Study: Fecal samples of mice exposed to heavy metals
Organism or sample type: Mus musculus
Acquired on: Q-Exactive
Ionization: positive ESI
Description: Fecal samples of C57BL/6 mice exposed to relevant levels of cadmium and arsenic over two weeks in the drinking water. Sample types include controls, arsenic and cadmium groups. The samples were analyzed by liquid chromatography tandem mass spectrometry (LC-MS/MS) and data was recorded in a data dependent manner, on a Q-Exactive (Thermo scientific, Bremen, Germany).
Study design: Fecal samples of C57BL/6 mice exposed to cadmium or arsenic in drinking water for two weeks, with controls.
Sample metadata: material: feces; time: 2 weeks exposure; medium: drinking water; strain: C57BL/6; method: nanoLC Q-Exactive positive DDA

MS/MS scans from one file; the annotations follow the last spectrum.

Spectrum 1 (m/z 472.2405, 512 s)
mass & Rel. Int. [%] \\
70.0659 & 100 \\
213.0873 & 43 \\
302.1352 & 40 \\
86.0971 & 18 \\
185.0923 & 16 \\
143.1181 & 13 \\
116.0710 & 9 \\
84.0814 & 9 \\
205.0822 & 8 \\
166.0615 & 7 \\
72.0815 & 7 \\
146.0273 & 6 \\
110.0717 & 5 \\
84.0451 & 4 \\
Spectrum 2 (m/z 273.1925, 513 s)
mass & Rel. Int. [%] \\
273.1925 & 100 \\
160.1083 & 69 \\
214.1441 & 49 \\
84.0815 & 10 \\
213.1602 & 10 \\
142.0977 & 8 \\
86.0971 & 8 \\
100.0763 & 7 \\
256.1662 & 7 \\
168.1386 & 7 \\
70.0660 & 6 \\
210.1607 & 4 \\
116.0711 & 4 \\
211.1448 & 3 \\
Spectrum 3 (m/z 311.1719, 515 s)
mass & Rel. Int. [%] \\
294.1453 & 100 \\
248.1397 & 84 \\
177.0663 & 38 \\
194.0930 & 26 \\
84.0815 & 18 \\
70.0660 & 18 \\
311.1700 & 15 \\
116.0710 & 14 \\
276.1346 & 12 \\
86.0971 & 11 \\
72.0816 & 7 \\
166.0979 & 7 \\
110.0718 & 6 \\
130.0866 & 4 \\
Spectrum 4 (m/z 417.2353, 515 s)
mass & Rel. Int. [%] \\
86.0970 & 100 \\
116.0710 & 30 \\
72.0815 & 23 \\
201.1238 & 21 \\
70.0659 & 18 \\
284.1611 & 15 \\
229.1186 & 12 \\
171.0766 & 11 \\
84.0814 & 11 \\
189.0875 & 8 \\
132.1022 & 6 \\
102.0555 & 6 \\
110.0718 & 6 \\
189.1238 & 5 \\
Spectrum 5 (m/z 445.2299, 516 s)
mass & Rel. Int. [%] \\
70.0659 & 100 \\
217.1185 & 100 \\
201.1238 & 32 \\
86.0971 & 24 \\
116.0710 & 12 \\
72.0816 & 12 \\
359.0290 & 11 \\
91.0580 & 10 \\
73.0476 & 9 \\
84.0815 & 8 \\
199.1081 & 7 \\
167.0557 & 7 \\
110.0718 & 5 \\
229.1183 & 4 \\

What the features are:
1 (472.2405): C20H34N5O8+; most likely C20H33N5O8 as [M+H]+. No structure assigned. Confidence 0.97.
2 (273.1925): C12H25N4O3+; most likely C12H24N4O3 as [M+H]+. No structure assigned. Confidence 0.99.
3 (311.1719): Composition C14H23N4O4+; not identified further. Confidence 0.98.
4 (417.2353): Assigned ions: 284.1611 C13H22N3O4+, 201.1238 C9H17N2O3+, 116.0710 C5H10NO2+, 86.0970 C5H12N+, 72.0815 C4H10N+, 70.0659 C4H8N+. C18H33N4O7+; most likely C18H32N4O7 as [M+H]+. No structure assigned. Likely class: Polypeptides. Confidence 0.97.
5 (445.2299): C19H33N4O8+; most likely C19H32N4O8 as [M+H]+. No structure assigned. Likely class: Polypeptides.
